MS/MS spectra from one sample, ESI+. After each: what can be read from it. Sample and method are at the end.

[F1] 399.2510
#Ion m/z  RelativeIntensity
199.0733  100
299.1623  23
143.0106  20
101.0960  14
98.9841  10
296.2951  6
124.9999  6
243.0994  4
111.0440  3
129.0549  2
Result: [M+H]+ of C18H39O7P. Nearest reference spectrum Tri(butoxyethyl)phosphate, CCCCOCCOP(=O)(OCCOCCCC)OCCOCCCC; the fit is partial, so an isomer is as likely. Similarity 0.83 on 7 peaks. tR 31.4 min.
Assigned peaks: m/z 98.9841 H4O4P+; m/z 101.0960 C6H13O+; m/z 124.9999 C2H6O4P+; m/z 143.0106 C2H8O5P+; m/z 199.0733 C6H16O5P+; m/z 243.0994 C8H20O6P+ (loss of C10H20O); m/z 299.1623 C12H28O6P+ (loss of C6H12O)

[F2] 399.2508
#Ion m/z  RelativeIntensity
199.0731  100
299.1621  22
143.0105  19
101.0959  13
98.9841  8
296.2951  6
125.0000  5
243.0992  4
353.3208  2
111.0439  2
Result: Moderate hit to Tri(butoxyethyl)phosphate, CCCCOCCOP(=O)(OCCOCCCC)OCCOCCCC; C18H39O7P as [M+H]+. The formula is firmer than the structure. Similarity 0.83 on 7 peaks. tR 29.5 min.
Assigned peaks: m/z 98.9841 H4O4P+; m/z 101.0959 C6H13O+; m/z 125.0000 C2H6O4P+; m/z 143.0105 C2H8O5P+; m/z 199.0731 C6H16O5P+; m/z 243.0992 C8H20O6P+ (loss of C10H20O); m/z 299.1621 C12H28O6P+ (loss of C6H12O)

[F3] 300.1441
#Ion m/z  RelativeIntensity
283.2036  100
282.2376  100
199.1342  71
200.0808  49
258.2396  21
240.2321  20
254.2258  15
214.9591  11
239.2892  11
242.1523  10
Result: No annotation. tR 29.8 min.

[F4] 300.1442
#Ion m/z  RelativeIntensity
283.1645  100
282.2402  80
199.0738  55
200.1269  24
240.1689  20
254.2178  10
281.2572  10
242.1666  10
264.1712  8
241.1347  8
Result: Unassigned. tR 29.0 min.

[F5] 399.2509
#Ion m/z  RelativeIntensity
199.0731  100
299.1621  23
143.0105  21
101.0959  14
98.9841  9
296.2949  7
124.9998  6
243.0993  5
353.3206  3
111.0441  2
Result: C18H39O7P, [M+H]+: Tri(butoxyethyl)phosphate or an isomer (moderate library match). CCCCOCCOP(=O)(OCCOCCCC)OCCOCCCC. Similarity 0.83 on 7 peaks. tR 27.4 min.
Assigned peaks: m/z 98.9841 H4O4P+; m/z 101.0959 C6H13O+; m/z 124.9998 C2H6O4P+; m/z 143.0105 C2H8O5P+; m/z 199.0731 C6H16O5P+; m/z 243.0993 C8H20O6P+ (loss of C10H20O); m/z 299.1621 C12H28O6P+ (loss of C6H12O)

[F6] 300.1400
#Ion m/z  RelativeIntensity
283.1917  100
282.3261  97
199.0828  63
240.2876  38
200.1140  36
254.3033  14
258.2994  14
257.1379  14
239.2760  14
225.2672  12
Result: No confident match or formula. tR 29.2 min.

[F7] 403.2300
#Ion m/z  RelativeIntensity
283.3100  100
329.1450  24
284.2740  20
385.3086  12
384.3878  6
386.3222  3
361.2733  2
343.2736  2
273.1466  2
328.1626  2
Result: Unassigned. tR 32.0 min.

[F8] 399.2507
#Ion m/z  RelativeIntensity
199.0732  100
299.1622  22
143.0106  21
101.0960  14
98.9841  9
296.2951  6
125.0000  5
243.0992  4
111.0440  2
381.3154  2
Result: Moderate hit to Tri(butoxyethyl)phosphate, CCCCOCCOP(=O)(OCCOCCCC)OCCOCCCC; C18H39O7P as [M+H]+. The formula is firmer than the structure. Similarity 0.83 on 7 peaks. tR 30.1 min.
Assigned peaks: m/z 98.9841 H4O4P+; m/z 101.0960 C6H13O+; m/z 125.0000 C2H6O4P+; m/z 143.0106 C2H8O5P+; m/z 199.0732 C6H16O5P+; m/z 243.0992 C8H20O6P+ (loss of C10H20O); m/z 299.1622 C12H28O6P+ (loss of C6H12O)

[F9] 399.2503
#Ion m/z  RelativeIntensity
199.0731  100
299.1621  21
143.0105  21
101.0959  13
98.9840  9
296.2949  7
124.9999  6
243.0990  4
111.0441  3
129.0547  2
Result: [M+H]+ of C18H39O7P. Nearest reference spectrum Tri(butoxyethyl)phosphate, CCCCOCCOP(=O)(OCCOCCCC)OCCOCCCC; the fit is partial, so an isomer is as likely. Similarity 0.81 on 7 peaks. tR 29.3 min.
Assigned peaks: m/z 98.9840 H4O4P+; m/z 101.0959 C6H13O+; m/z 124.9999 C2H6O4P+; m/z 143.0105 C2H8O5P+; m/z 199.0731 C6H16O5P+; m/z 243.0990 C8H20O6P+ (loss of C10H20O); m/z 299.1621 C12H28O6P+ (loss of C6H12O)

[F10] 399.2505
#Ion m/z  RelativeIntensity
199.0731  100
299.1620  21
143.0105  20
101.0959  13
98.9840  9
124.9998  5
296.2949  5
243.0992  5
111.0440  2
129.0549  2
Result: Level 3: C18H39O7P | [M+H]+ | Tri(butoxyethyl)phosphate or isomer | CCCCOCCOP(=O)(OCCOCCCC)OCCOCCCC. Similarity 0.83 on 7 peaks. tR 31.7 min.
Assigned peaks: m/z 98.9840 H4O4P+; m/z 101.0959 C6H13O+; m/z 124.9998 C2H6O4P+; m/z 143.0105 C2H8O5P+; m/z 199.0731 C6H16O5P+; m/z 243.0992 C8H20O6P+ (loss of C10H20O); m/z 299.1620 C12H28O6P+ (loss of C6H12O)

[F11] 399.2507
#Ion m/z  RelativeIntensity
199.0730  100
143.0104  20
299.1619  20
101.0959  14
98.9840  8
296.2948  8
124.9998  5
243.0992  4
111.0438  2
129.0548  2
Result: C18H39O7P, [M+H]+: Tri(butoxyethyl)phosphate or an isomer (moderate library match). C(CC)COCCOP(=O)(OCCOCCCC)OCCOCCCC. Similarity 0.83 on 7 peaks. tR 28.0 min.
Assigned peaks: m/z 98.9840 H4O4P+; m/z 101.0959 C6H13O+; m/z 124.9998 C2H6O4P+; m/z 143.0104 C2H8O5P+; m/z 199.0730 C6H16O5P+; m/z 243.0992 C8H20O6P+ (loss of C10H20O); m/z 299.1619 C12H28O6P+ (loss of C6H12O)

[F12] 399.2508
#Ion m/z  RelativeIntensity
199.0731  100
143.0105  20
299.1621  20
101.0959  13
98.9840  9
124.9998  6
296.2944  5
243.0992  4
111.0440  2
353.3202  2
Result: Level 3: C18H39O7P | [M+H]+ | Tri(butoxyethyl)phosphate or isomer | CCCCOCCOP(=O)(OCCOCCCC)OCCOCCCC. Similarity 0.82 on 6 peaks. tR 29.7 min.
Assigned peaks: m/z 124.9998 C2H6O4P+; m/z 143.0105 C2H8O5P+; m/z 199.0731 C6H16O5P+; m/z 243.0992 C8H20O6P+ (loss of C10H20O); m/z 299.1621 C12H28O6P+ (loss of C6H12O)

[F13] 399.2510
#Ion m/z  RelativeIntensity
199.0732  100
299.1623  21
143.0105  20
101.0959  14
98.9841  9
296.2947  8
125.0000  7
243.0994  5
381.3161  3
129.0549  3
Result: [M+H]+ of C18H39O7P. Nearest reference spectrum Tri(butoxyethyl)phosphate, CCCCOCCOP(=O)(OCCOCCCC)OCCOCCCC; the fit is partial, so an isomer is as likely. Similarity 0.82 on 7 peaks. tR 28.2 min.
Assigned peaks: m/z 98.9841 H4O4P+; m/z 101.0959 C6H13O+; m/z 125.0000 C2H6O4P+; m/z 143.0105 C2H8O5P+; m/z 199.0732 C6H16O5P+; m/z 243.0994 C8H20O6P+ (loss of C10H20O); m/z 299.1623 C12H28O6P+ (loss of C6H12O)

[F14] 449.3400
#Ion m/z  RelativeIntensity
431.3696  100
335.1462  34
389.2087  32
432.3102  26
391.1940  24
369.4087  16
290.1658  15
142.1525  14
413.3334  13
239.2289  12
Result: Not annotated. tR 28.5 min.

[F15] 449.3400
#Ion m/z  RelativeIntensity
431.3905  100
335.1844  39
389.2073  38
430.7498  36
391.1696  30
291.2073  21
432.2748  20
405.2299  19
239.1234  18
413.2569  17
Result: No confident match or formula. tR 29.9 min.

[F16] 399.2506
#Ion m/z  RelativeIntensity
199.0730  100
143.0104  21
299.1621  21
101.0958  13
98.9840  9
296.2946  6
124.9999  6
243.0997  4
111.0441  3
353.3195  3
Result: [M+H]+ of C18H39O7P. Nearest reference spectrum Tri(butoxyethyl)phosphate, CCCCOCCOP(=O)(OCCOCCCC)OCCOCCCC; the fit is partial, so an isomer is as likely. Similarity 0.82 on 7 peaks. tR 28.8 min.
Assigned peaks: m/z 98.9840 H4O4P+; m/z 101.0958 C6H13O+; m/z 124.9999 C2H6O4P+; m/z 143.0104 C2H8O5P+; m/z 199.0730 C6H16O5P+; m/z 243.0997 C8H20O6P+ (loss of C10H20O); m/z 299.1621 C12H28O6P+ (loss of C6H12O)

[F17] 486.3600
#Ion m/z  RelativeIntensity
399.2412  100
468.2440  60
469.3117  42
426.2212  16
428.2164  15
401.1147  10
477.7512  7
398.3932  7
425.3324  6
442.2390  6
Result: Unassigned. tR 29.0 min.

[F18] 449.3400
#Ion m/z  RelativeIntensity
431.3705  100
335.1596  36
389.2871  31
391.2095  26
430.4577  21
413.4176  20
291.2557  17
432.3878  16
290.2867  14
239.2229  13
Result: No confident match or formula. tR 32.0 min.

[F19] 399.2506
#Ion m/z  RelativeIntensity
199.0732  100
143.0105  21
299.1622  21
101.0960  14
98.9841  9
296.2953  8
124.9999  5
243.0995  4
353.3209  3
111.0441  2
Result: C18H39O7P, [M+H]+: Tri(butoxyethyl)phosphate or an isomer (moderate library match). CCCCOCCOP(=O)(OCCOCCCC)OCCOCCCC. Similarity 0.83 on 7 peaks. tR 27.6 min.
Assigned peaks: m/z 98.9841 H4O4P+; m/z 101.0960 C6H13O+; m/z 124.9999 C2H6O4P+; m/z 143.0105 C2H8O5P+; m/z 199.0732 C6H16O5P+; m/z 243.0995 C8H20O6P+ (loss of C10H20O); m/z 299.1622 C12H28O6P+ (loss of C6H12O)

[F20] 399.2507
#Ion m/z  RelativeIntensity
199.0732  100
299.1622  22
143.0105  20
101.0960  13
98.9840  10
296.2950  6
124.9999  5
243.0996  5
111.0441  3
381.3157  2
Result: C18H39O7P, [M+H]+: Tri(butoxyethyl)phosphate or an isomer (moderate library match). CCCCOCCOP(=O)(OCCOCCCC)OCCOCCCC. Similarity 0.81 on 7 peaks. tR 30.8 min.
Assigned peaks: m/z 98.9840 H4O4P+; m/z 101.0960 C6H13O+; m/z 124.9999 C2H6O4P+; m/z 143.0105 C2H8O5P+; m/z 199.0732 C6H16O5P+; m/z 243.0996 C8H20O6P+ (loss of C10H20O); m/z 299.1622 C12H28O6P+ (loss of C6H12O)

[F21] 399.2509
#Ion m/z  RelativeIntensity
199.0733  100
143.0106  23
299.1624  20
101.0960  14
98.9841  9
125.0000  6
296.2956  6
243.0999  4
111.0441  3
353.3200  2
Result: Formula C18H39O7P, ion [M+H]+. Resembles Tri(butoxyethyl)phosphate (CCCCOCCOP(=O)(OCCOCCCC)OCCOCCCC) but not peak for peak; possibly an isomer. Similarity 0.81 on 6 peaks. tR 29.9 min.
Assigned peaks: m/z 125.0000 C2H6O4P+; m/z 143.0106 C2H8O5P+; m/z 199.0733 C6H16O5P+; m/z 243.0999 C8H20O6P+ (loss of C10H20O); m/z 299.1624 C12H28O6P+ (loss of C6H12O)

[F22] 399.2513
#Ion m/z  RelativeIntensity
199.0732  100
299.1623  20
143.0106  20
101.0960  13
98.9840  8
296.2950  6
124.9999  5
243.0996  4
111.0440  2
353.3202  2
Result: Level 3: C18H39O7P | [M+H]+ | Tri(butoxyethyl)phosphate or isomer | C(COCCCC)OP(=O)(OCCOCCCC)OCCOCCCC. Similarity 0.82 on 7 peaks. tR 31.2 min.
Assigned peaks: m/z 98.9840 H4O4P+; m/z 101.0960 C6H13O+; m/z 124.9999 C2H6O4P+; m/z 143.0106 C2H8O5P+; m/z 199.0732 C6H16O5P+; m/z 243.0996 C8H20O6P+ (loss of C10H20O); m/z 299.1623 C12H28O6P+ (loss of C6H12O)

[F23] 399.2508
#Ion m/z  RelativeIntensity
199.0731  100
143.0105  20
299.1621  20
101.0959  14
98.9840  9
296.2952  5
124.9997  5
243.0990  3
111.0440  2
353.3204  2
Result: Formula C18H39O7P, ion [M+H]+. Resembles Tri(butoxyethyl)phosphate (CCCCOCCOP(=O)(OCCOCCCC)OCCOCCCC) but not peak for peak; possibly an isomer. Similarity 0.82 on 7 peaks. tR 30.6 min.
Assigned peaks: m/z 98.9840 H4O4P+; m/z 101.0959 C6H13O+; m/z 124.9997 C2H6O4P+; m/z 143.0105 C2H8O5P+; m/z 199.0731 C6H16O5P+; m/z 243.0990 C8H20O6P+ (loss of C10H20O); m/z 299.1621 C12H28O6P+ (loss of C6H12O)

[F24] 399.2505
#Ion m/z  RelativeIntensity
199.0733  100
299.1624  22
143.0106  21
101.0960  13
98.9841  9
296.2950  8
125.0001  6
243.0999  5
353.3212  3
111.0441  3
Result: Level 3: C18H39O7P | [M+H]+ | Tri(butoxyethyl)phosphate or isomer | CCCCOCCOP(=O)(OCCOCCCC)OCCOCCCC. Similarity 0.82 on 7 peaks. tR 28.6 min.
Assigned peaks: m/z 98.9841 H4O4P+; m/z 101.0960 C6H13O+; m/z 125.0001 C2H6O4P+; m/z 143.0106 C2H8O5P+; m/z 199.0733 C6H16O5P+; m/z 243.0999 C8H20O6P+ (loss of C10H20O); m/z 299.1624 C12H28O6P+ (loss of C6H12O)

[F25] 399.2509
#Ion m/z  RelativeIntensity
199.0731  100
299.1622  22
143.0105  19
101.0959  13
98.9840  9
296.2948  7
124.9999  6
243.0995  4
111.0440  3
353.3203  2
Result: C18H39O7P, [M+H]+: Tri(butoxyethyl)phosphate or an isomer (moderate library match). C(CC)COCCOP(=O)(OCCOCCCC)OCCOCCCC. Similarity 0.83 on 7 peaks. tR 27.1 min.
Assigned peaks: m/z 98.9840 H4O4P+; m/z 101.0959 C6H13O+; m/z 124.9999 C2H6O4P+; m/z 143.0105 C2H8O5P+; m/z 199.0731 C6H16O5P+; m/z 243.0995 C8H20O6P+ (loss of C10H20O); m/z 299.1622 C12H28O6P+ (loss of C6H12O)

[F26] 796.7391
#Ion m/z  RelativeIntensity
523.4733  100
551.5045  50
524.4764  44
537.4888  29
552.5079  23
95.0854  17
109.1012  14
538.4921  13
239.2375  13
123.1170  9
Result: [M+NH4]+ of TG 46:0, C49H94O6 (rule-based lipid annotation). tR 27.7 min.
Assigned peaks: m/z 95.0854 C7H11+; m/z 109.1012 C8H13+; m/z 123.1170 C9H15+; m/z 239.2375 C16H31O+; m/z 523.4733 C33H63O4+; m/z 537.4888 C34H65O4+; m/z 551.5045 C35H67O4+

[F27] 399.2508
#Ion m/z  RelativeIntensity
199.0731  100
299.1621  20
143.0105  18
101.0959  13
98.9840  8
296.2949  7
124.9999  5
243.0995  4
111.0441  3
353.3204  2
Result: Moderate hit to Tri(butoxyethyl)phosphate, CCCCOCCOP(=O)(OCCOCCCC)OCCOCCCC; C18H39O7P as [M+H]+. The formula is firmer than the structure. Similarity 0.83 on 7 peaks. tR 27.8 min.
Assigned peaks: m/z 98.9840 H4O4P+; m/z 101.0959 C6H13O+; m/z 124.9999 C2H6O4P+; m/z 143.0105 C2H8O5P+; m/z 199.0731 C6H16O5P+; m/z 243.0995 C8H20O6P+ (loss of C10H20O); m/z 299.1621 C12H28O6P+ (loss of C6H12O)

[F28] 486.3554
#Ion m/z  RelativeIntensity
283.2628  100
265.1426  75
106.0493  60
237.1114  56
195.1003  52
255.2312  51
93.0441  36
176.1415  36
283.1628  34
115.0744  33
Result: Not annotated. tR 31.3 min.

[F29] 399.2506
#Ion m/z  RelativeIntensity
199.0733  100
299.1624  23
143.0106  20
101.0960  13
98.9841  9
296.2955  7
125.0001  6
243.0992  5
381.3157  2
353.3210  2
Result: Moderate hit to Tri(butoxyethyl)phosphate, CCCCOCCOP(=O)(OCCOCCCC)OCCOCCCC; C18H39O7P as [M+H]+. The formula is firmer than the structure. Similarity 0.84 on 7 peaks. tR 27.3 min.
Assigned peaks: m/z 98.9841 H4O4P+; m/z 101.0960 C6H13O+; m/z 125.0001 C2H6O4P+; m/z 143.0106 C2H8O5P+; m/z 199.0733 C6H16O5P+; m/z 243.0992 C8H20O6P+ (loss of C10H20O); m/z 299.1624 C12H28O6P+ (loss of C6H12O)

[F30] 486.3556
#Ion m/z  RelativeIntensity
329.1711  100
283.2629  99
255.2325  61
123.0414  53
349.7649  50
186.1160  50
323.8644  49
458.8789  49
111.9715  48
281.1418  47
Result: No confident match or formula. tR 31.6 min.

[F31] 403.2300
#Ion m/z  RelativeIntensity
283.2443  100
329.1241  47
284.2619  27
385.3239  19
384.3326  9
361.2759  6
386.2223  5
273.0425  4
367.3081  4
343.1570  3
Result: Unknown. tR 27.0 min.

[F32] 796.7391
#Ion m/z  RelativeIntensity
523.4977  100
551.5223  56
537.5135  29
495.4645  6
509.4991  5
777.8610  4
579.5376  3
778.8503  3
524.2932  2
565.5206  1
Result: Ion formula C49H98NO6+; adduct and structure open. Estimated probability 0.92. tR 27.7 min.

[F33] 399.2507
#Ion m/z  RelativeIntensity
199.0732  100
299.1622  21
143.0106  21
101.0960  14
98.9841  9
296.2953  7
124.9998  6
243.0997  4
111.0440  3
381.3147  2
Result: C18H39O7P, [M+H]+: Tri(butoxyethyl)phosphate or an isomer (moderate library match). CCCCOCCOP(=O)(OCCOCCCC)OCCOCCCC. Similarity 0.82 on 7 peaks. tR 29.0 min.
Assigned peaks: m/z 98.9841 H4O4P+; m/z 101.0960 C6H13O+; m/z 124.9998 C2H6O4P+; m/z 143.0106 C2H8O5P+; m/z 199.0732 C6H16O5P+; m/z 243.0997 C8H20O6P+ (loss of C10H20O); m/z 299.1622 C12H28O6P+ (loss of C6H12O)

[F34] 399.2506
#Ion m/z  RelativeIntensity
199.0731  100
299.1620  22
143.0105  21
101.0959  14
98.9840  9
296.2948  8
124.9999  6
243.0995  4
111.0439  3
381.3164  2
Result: C18H39O7P, [M+H]+: Tri(butoxyethyl)phosphate or an isomer (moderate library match). C(C)CCOCCOP(=O)(OCCOCCCC)OCCOCCCC. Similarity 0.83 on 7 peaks. tR 28.4 min.
Assigned peaks: m/z 98.9840 H4O4P+; m/z 101.0959 C6H13O+; m/z 124.9999 C2H6O4P+; m/z 143.0105 C2H8O5P+; m/z 199.0731 C6H16O5P+; m/z 243.0995 C8H20O6P+ (loss of C10H20O); m/z 299.1620 C12H28O6P+ (loss of C6H12O)

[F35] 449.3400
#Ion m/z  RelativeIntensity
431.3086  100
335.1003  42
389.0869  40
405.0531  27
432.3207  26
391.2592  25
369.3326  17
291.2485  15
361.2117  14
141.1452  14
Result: Not annotated. tR 29.4 min.

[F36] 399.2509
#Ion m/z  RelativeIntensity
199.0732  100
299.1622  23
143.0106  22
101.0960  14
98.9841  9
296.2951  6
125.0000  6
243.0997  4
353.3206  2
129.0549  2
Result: Formula C18H39O7P, ion [M+H]+. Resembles Tri(butoxyethyl)phosphate (C(COP(=O)(OCCOCCCC)OCCOCCCC)OCCCC) but not peak for peak; possibly an isomer. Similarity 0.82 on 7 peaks. tR 30.4 min.
Assigned peaks: m/z 98.9841 H4O4P+; m/z 101.0960 C6H13O+; m/z 125.0000 C2H6O4P+; m/z 143.0106 C2H8O5P+; m/z 199.0732 C6H16O5P+; m/z 243.0997 C8H20O6P+ (loss of C10H20O); m/z 299.1622 C12H28O6P+ (loss of C6H12O)

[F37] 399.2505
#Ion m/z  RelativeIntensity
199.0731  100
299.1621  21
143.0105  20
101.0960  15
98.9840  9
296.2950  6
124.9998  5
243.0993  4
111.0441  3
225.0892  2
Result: [M+H]+ of C18H39O7P. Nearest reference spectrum Tri(butoxyethyl)phosphate, C(COP(=O)(OCCOCCCC)OCCOCCCC)OCCCC; the fit is partial, so an isomer is as likely. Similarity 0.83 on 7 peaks. tR 31.9 min.
Assigned peaks: m/z 98.9840 H4O4P+; m/z 101.0960 C6H13O+; m/z 124.9998 C2H6O4P+; m/z 143.0105 C2H8O5P+; m/z 199.0731 C6H16O5P+; m/z 225.0892 C8H18O5P+ (loss of C10H22O2); m/z 243.0993 C8H20O6P+ (loss of C10H20O); m/z 299.1621 C12H28O6P+ (loss of C6H12O)

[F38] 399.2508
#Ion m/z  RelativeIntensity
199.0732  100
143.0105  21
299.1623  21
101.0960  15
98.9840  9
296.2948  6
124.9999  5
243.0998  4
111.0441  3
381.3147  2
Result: [M+H]+ of C18H39O7P. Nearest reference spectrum Tri(butoxyethyl)phosphate, CCCCOCCOP(=O)(OCCOCCCC)OCCOCCCC; the fit is partial, so an isomer is as likely. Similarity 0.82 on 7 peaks. tR 31.0 min.
Assigned peaks: m/z 98.9840 H4O4P+; m/z 101.0960 C6H13O+; m/z 124.9999 C2H6O4P+; m/z 143.0105 C2H8O5P+; m/z 199.0732 C6H16O5P+; m/z 243.0998 C8H20O6P+ (loss of C10H20O); m/z 299.1623 C12H28O6P+ (loss of C6H12O)

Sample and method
Acquired on: LTQ Velos ETD
Sample: method: LC-MS/MS lipidomics, positive mode; run type: blank
Data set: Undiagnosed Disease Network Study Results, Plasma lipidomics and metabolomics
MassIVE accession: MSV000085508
